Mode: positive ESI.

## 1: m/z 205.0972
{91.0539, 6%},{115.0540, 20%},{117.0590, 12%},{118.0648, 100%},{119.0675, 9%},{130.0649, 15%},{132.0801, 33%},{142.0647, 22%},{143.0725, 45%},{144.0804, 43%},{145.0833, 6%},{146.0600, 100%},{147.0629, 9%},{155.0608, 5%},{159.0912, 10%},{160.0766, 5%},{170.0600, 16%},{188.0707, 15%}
[M+H]+, C11H12N2O2, NC(Cc1c[nH]c2ccccc12)C(=O)O, Tryptophan [level 2]. Compound class: Organoheterocyclic compounds > Indoles and derivatives. Observed at 102 s.
Peak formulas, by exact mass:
91.0539 C7H7+
115.0540 C9H7+
118.0648 C8H8N+ (*c1c[nH]c2ccccc12)
130.0649 C9H8N+ indolylmethyl (quinolinium)
132.0801 C9H10N+ (*Cc1c[nH]c2ccccc12)
142.0647 C10H8N+
143.0725 C10H9N+•
144.0804 C10H10N+
146.0600 C9H8NO+
159.0912 C10H11N2+ tryptophan immonium
170.0600 C11H8NO+
188.0707 C11H10NO2+

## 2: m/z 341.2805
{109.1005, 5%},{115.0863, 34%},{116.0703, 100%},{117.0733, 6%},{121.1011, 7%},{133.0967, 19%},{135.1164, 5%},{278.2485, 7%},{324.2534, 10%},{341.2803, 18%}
Ion formula C19H37N2O3+; adduct and structure open. (p = 1.00). Observed at 347 s.
Peak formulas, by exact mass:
109.1005 C8H13+
115.0863 C5H11N2O+
116.0703 C5H10NO2+
121.1011 C9H13+
133.0967 C5H13N2O2+
135.1164 C10H15+
324.2534 C19H34NO3+
341.2803 C19H37N2O3+ (precursor)

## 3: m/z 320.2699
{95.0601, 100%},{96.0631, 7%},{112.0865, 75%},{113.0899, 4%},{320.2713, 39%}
Ion formula C19H34N3O+; adduct and structure open. Likely class: Fatty Acyls. (p = 1.00). Observed at 345 s.
Peak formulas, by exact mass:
95.0601 C5H7N2+
112.0865 C5H10N3+
320.2713 C19H34N3O+ (precursor)

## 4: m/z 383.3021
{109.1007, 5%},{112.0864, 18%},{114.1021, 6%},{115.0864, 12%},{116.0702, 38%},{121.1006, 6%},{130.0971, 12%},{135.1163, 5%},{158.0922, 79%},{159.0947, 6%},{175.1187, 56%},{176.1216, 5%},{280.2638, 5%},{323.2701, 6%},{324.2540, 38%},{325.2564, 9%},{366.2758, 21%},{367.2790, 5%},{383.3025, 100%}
Ion formula C20H39N4O3+; adduct and structure open. (p = 1.00). Observed at 343 s.
Peak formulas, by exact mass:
109.1007 C8H13+
112.0864 C5H10N3+
114.1021 C5H12N3+
115.0864 C5H11N2O+
116.0702 C5H10NO2+
121.1006 C9H13+
130.0971 C5H12N3O+
135.1163 C10H15+
158.0922 C6H12N3O2+
175.1187 C6H15N4O2+
280.2638 C18H34NO+
366.2758 C20H36N3O3+
383.3025 C20H39N4O3+ (precursor)

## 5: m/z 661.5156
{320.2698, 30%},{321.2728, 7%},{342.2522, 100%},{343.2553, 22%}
C38H66N6NaO2+; most likely C19H33N3O as [2M+Na]+. No structure assigned. Likely class: Fatty Acyls. Another ion of the same compound would help confirm this. (p = 0.92). Observed at 347 s.
Peak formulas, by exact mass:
320.2698 C19H34N3O+

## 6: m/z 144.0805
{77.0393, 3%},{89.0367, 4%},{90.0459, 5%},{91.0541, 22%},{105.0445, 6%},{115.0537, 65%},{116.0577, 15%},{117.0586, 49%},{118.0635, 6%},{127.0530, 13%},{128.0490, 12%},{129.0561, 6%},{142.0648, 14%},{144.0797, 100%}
Ion formula C10H10N+; adduct and structure open. Likely class: Indoles and derivatives. (p = 1.00). Observed at 135 s.
Peak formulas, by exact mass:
77.0393 C6H5+
91.0541 C7H7+
115.0537 C9H7+
127.0530 C10H7+
128.0490 C9H6N+
144.0797 C10H10N+ (precursor)

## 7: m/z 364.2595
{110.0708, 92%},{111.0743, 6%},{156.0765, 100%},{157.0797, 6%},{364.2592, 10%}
Ion formula C20H34N3O3+; adduct and structure open. Likely class: Carboxylic acids and derivatives. (p = 1.00). Observed at 337 s.
Peak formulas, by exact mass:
110.0708 C5H8N3+
156.0765 C6H10N3O2+
364.2592 C20H34N3O3+ (precursor)

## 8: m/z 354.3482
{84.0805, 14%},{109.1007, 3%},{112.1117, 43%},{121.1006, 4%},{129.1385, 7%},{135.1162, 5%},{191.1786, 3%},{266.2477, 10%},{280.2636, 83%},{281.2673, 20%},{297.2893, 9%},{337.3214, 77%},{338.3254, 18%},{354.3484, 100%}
C21H43N3O, seen as [M+H]+: FA 14:1 amide of spermidine. Class: N-acyl amide. Observed at 307 s.
Peak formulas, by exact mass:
84.0805 C5H10N+
109.1007 C8H13+
112.1117 C7H14N+
121.1006 C9H13+
129.1385 C7H17N2+
135.1162 C10H15+
191.1786 C14H23+
266.2477 C17H32NO+
280.2636 C18H34NO+
297.2893 C18H37N2O+
337.3214 C21H41N2O+
354.3484 C21H44N3O+ (precursor)

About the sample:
Mass spectrometer: maXis
Method: LC-MS/MS positive mode, maXis Q-ToF
Run type: standard
Material: synthetic N-acyl amide mixture from C14:1 fatty acid
Dataset: Synthetic mixtures of acyl amides
MassIVE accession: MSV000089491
